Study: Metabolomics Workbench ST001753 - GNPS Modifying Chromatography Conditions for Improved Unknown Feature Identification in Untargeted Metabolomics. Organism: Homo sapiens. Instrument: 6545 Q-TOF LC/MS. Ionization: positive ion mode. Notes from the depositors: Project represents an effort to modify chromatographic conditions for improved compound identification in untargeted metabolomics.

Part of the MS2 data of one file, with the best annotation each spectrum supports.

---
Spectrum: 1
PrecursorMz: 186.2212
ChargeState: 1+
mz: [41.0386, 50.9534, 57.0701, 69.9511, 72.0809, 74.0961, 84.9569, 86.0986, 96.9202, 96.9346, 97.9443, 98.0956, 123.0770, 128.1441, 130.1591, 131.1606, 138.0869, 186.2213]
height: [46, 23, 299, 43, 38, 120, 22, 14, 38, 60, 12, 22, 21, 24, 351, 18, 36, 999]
assignment: ["C3H5+ (loss of C9H23N)", null, "C4H9+ (loss of C8H19N)", null, "C4H10N+ (loss of C8H18)", "C4H12N+ (loss of C8H16)", null, null, null, null, null, null, null, "C8H18N+ (loss of C4H10)", "C8H20N+ (loss of C4H8)", null, null, "C12H28N+ precursor"]
Interpretation: Ion formula C12H28N+; adduct and structure open. Likely class: Organonitrogen compounds.

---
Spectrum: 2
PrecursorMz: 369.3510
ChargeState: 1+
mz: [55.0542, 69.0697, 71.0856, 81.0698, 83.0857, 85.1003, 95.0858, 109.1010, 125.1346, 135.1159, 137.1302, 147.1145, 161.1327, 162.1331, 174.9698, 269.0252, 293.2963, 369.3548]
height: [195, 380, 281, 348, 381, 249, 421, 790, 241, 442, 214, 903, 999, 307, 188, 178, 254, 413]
assignment: ["C4H7+", "C5H9+", "C5H11+", "C6H9+", "C6H11+", "C6H13+", "C7H11+", "C8H13+", null, "C10H15+", null, null, "C12H17+", null, null, null, null, "C27H45+ precursor"]
Interpretation: Ion formula C27H45+; adduct and structure open. Likely class: Steroids and steroid derivatives.
Chance of each structure: Cholesterol, CC(C)CCCC(C)C1CCC2C3CC=C4CC(O)CCC4(C)C3CCC12C as [M+H-H2O]+ 0.10; CC(C)CCCC(C)C1CCC2C3CC(O)C4=CCCCC4(C)C3CCC12C as [M+H-H2O]+ 0.07; CC(CCCC1CC1)C1CCC2C3CC=C4CCCCC4(C)C3CCC12C as [M+H]+ 0.07; CC(C)=CCCC(C)C1CCC2C3CC=C4CCCCC4(C)C3CCC12C as [M+H]+ 0.06; CC(C)CCCC(C)C1CCC2C3C(CCC12C)C1(C)CCC(O)CC12CC32 as [M+H-H2O]+ 0.06; not listed 0.64

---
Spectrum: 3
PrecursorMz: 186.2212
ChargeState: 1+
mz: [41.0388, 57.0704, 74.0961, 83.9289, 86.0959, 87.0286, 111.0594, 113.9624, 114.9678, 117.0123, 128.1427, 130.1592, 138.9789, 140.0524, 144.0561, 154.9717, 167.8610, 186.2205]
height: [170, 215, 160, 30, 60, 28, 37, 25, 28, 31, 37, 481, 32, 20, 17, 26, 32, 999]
assignment: ["C3H5+ (loss of C9H23N)", "C4H9+ (loss of C8H19N)", "C4H12N+ (loss of C8H16)", null, "C5H12N+ (loss of C7H16)", null, null, null, null, null, "C8H18N+ (loss of C4H10)", "C8H20N+ (loss of C4H8)", null, null, null, null, null, "C12H28N+ precursor"]
Interpretation: Ion formula C12H28N+; adduct and structure open. Likely class: Organonitrogen compounds.

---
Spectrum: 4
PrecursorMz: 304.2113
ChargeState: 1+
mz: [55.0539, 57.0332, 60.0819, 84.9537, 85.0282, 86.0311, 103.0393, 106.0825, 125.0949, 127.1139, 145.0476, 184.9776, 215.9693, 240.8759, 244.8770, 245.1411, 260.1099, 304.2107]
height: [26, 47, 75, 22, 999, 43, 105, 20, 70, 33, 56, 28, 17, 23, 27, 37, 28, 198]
assignment: [null, "C3H5O+", null, null, "C4H5O2+", null, "C4H7O3+", null, "C8H13O+ (loss of C7H17NO4)", null, null, null, null, null, null, null, null, "C15H30NO5+ precursor"]
Interpretation: Level 3: CAR 8:0;O | C15H29NO5 | [M+H]+. The places of the oxygens and of any double bond are not determined.

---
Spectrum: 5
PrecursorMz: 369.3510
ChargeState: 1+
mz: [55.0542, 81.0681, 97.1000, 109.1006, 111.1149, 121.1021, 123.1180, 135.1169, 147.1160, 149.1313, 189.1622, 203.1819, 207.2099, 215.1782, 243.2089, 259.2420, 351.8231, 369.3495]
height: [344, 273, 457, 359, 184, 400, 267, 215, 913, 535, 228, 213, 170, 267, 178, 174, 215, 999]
assignment: ["C4H7+", null, "C7H13+", "C8H13+", null, null, null, "C10H15+", "C11H15+", "C11H17+", "C14H21+ (loss of C13H24)", null, "C15H27+ (loss of C12H18)", "C16H23+ (loss of C11H22)", "C18H27+ (loss of C9H18)", "C19H31+ (loss of C8H14)", null, "C27H45+ precursor"]
Interpretation: Ion formula C27H45+; adduct and structure open. Likely class: Steroids and steroid derivatives.

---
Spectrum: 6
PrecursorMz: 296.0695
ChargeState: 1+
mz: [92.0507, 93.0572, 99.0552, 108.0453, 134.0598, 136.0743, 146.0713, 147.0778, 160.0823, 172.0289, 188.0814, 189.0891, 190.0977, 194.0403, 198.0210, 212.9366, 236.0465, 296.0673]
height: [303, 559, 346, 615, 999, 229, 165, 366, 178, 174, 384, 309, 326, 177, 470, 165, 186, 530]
assignment: [null, "C6H7N+•", "C4H7N2O+ (piece *Nc1cc(C)on1)", null, "C8H8NO+ (piece *c1ccc(NC(C)=O)cc1)", null, "C8H8N3+ (loss of C4H6O4S)", "C8H9N3+•", null, "C6H8N2O2S+•", "C10H10N3O+ (loss of C2H4O3S)", "C10H11N3O+•", "C10H12N3O+ (loss of C2H2O3S)", "C10H10O2S+•", "C8H8NO3S+ (piece *S(=O)(=O)c1ccc(NC(C)=O)cc1)", null, null, "C12H14N3O4S+ precursor"]
Interpretation: [M+H]+ of C12H13N3O4S: Acetyl-sulfamethoxazole, CC(=O)Nc1ccc(S(=O)(=O)Nc2cc(C)on2)cc1. Likely class: Benzene and substituted derivatives.
Chance of each structure for C12H13N3O4S [M+H]+: Acetyl-sulfamethoxazole, CC(=O)Nc1ccc(S(=O)(=O)Nc2cc(C)on2)cc1 0.93; not listed 0.07

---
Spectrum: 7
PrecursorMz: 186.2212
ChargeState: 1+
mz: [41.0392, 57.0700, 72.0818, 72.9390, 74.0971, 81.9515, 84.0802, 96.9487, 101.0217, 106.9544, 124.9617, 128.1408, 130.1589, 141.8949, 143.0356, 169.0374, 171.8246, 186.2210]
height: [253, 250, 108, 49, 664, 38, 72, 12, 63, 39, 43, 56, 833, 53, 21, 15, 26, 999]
assignment: ["C3H5+ (loss of C9H23N)", "C4H9+ (loss of C8H19N)", null, null, "C4H12N+ (loss of C8H16)", null, null, null, null, null, null, null, "C8H20N+ (loss of C4H8)", null, null, null, null, "C12H28N+ precursor"]
Interpretation: Ion formula C12H28N+; adduct and structure open. Likely class: Organonitrogen compounds.

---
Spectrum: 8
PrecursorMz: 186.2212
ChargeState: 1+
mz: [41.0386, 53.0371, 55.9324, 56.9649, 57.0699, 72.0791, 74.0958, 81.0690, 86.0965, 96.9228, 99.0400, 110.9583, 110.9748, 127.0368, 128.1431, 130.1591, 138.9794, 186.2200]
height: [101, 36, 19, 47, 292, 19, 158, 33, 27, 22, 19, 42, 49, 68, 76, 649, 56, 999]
assignment: ["C3H5+ (loss of C9H23N)", null, null, null, "C4H9+ (loss of C8H19N)", null, "C4H12N+ (loss of C8H16)", null, "C5H12N+ (loss of C7H16)", null, null, null, null, null, "C8H18N+ (loss of C4H10)", "C8H20N+ (loss of C4H8)", null, "C12H28N+ precursor"]
Interpretation: Ion formula C12H28N+; adduct and structure open. Likely class: Organonitrogen compounds.

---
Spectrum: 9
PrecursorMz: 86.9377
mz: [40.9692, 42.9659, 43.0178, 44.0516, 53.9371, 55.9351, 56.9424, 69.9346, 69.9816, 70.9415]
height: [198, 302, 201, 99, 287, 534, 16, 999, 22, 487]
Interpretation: No annotation.

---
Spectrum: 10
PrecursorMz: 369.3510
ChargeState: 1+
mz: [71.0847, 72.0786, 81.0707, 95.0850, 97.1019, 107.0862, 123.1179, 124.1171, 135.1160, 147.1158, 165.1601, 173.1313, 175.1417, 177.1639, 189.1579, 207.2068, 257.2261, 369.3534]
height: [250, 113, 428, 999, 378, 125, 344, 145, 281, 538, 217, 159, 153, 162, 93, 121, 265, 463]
assignment: ["C5H11+", null, "C6H9+", "C7H11+", "C7H13+", "C8H11+", null, null, "C10H15+", "C11H15+", null, "C13H17+ (loss of C14H28)", null, "C13H21+ (loss of C14H24)", null, null, "C19H29+ (loss of C8H16)", "C27H45+ precursor"]
Interpretation: Ion formula C27H45+; adduct and structure open.

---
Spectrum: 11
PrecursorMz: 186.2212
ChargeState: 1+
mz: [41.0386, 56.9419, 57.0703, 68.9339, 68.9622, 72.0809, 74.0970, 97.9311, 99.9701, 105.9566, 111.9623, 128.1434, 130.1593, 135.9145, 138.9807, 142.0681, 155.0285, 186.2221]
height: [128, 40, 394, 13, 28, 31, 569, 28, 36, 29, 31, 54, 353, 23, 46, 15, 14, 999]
assignment: ["C3H5+ (loss of C9H23N)", null, "C4H9+ (loss of C8H19N)", null, null, "C4H10N+ (loss of C8H18)", "C4H12N+ (loss of C8H16)", null, null, null, null, "C8H18N+ (loss of C4H10)", "C8H20N+ (loss of C4H8)", null, null, null, null, "C12H28N+ precursor"]
Interpretation: Ion formula C12H28N+; adduct and structure open. Likely class: Organonitrogen compounds.

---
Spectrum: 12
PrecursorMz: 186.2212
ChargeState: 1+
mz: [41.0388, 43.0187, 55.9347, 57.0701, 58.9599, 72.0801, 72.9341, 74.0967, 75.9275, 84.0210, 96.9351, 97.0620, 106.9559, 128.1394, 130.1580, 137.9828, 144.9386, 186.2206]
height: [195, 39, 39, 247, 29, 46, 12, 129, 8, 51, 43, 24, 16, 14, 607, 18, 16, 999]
assignment: ["C3H5+ (loss of C9H23N)", null, null, "C4H9+ (loss of C8H19N)", null, "C4H10N+ (loss of C8H18)", null, "C4H12N+ (loss of C8H16)", null, null, null, null, null, null, "C8H20N+ (loss of C4H8)", null, null, "C12H28N+ precursor"]
Interpretation: Ion formula C12H28N+; adduct and structure open. Likely class: Organonitrogen compounds.

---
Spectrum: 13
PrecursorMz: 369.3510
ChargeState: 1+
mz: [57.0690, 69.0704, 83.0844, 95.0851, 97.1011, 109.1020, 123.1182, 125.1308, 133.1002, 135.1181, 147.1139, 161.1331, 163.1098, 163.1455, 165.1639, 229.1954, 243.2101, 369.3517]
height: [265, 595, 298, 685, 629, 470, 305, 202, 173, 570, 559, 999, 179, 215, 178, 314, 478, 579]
assignment: ["C4H9+", "C5H9+", "C6H11+", "C7H11+", "C7H13+", null, null, null, "C10H13+", null, null, "C12H17+", null, null, "C12H21+", "C17H25+ (loss of C10H20)", "C18H27+ (loss of C9H18)", "C27H45+ precursor"]
Interpretation: Ion formula C27H45+; adduct and structure open. Likely class: Steroids and steroid derivatives.

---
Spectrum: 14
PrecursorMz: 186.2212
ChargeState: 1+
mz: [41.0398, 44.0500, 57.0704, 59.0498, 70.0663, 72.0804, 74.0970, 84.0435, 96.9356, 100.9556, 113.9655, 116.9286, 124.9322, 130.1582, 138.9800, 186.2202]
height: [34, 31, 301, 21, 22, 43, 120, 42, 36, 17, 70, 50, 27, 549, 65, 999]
assignment: [null, "C2H6N+ (loss of C10H22)", "C4H9+ (loss of C8H19N)", null, null, "C4H10N+ (loss of C8H18)", "C4H12N+ (loss of C8H16)", null, null, null, null, null, null, "C8H20N+ (loss of C4H8)", null, "C12H28N+ precursor"]
Interpretation: Ion formula C12H28N+; adduct and structure open. Likely class: Organonitrogen compounds.

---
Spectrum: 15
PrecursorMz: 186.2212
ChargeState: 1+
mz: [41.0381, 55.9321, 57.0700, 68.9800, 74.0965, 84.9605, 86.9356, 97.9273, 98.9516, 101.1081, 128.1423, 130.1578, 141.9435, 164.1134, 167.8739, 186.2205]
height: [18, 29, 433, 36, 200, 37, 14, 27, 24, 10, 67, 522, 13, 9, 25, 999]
assignment: [null, null, "C4H9+ (loss of C8H19N)", null, "C4H12N+ (loss of C8H16)", null, null, null, null, null, "C8H18N+ (loss of C4H10)", "C8H20N+ (loss of C4H8)", null, null, null, "C12H28N+ precursor"]
Interpretation: Ion formula C12H28N+; adduct and structure open. Likely class: Organonitrogen compounds.

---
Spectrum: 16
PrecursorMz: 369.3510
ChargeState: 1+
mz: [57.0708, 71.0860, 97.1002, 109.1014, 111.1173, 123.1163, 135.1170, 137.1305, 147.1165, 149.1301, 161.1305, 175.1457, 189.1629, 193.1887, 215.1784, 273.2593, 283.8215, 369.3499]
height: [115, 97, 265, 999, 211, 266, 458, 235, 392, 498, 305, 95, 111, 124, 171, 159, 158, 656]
assignment: [null, "C5H11+", "C7H13+", "C8H13+", "C8H15+", "C9H15+", "C10H15+", null, "C11H15+", null, null, null, "C14H21+ (loss of C13H24)", null, "C16H23+ (loss of C11H22)", null, null, "C27H45+ precursor"]
Interpretation: Ion formula C27H45+; adduct and structure open.

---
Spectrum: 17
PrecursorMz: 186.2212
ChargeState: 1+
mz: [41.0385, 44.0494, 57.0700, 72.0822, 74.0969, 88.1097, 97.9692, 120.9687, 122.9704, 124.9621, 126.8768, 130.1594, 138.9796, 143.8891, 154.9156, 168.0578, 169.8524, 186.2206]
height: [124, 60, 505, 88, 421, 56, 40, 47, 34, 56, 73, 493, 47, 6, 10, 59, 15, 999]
assignment: ["C3H5+ (loss of C9H23N)", "C2H6N+ (loss of C10H22)", "C4H9+ (loss of C8H19N)", null, "C4H12N+ (loss of C8H16)", null, null, null, null, null, null, "C8H20N+ (loss of C4H8)", null, null, null, null, null, "C12H28N+ precursor"]
Interpretation: Ion formula C12H28N+; adduct and structure open. Likely class: Organonitrogen compounds.

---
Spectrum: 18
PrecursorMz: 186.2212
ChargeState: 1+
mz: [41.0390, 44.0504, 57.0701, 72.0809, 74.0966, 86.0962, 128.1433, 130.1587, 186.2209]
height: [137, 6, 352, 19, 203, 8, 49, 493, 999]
assignment: [null, null, "C4H9+ (piece *CCCC)", "C4H10N+ (loss of C8H18)", "C4H12N+ (loss of C8H16)", "C5H12N+ (loss of C7H16)", "C8H18N+ (piece *N(CCCC)CCCC)", "C8H20N+ (piece *N(CCCC)CCCC)", "C12H28N+ precursor"]
Interpretation: [M+H]+, C12H27N, CCCCN(CCCC)CCCC, Tributylamine [level 2]

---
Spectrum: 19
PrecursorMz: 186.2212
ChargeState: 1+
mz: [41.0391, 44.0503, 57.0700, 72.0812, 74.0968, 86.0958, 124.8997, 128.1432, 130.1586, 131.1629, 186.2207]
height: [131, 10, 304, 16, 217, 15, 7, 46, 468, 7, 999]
assignment: [null, null, "C4H9+ (piece *CCCC)", "C4H10N+ (loss of C8H18)", "C4H12N+ (loss of C8H16)", "C5H12N+ (loss of C7H16)", null, "C8H18N+ (piece *N(CCCC)CCCC)", "C8H20N+ (piece *N(CCCC)CCCC)", null, "C12H28N+ precursor"]
Interpretation: [M+H]+ of Tributylamine (C12H27N); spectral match. CCCCN(CCCC)CCCC

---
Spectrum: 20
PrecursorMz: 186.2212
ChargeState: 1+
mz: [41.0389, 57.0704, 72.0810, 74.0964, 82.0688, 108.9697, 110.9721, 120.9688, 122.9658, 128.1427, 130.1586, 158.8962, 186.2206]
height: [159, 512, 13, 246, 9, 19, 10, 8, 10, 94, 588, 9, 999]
assignment: [null, "C4H9+ (piece *CCCC)", "C4H10N+ (loss of C8H18)", "C4H12N+ (loss of C8H16)", null, null, null, null, null, "C8H18N+ (piece *N(CCCC)CCCC)", "C8H20N+ (piece *N(CCCC)CCCC)", null, "C12H28N+ precursor"]
Interpretation: Tributylamine, C12H27N, [M+H]+, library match (level 2). SMILES C(CCC)N(CCCC)CCCC
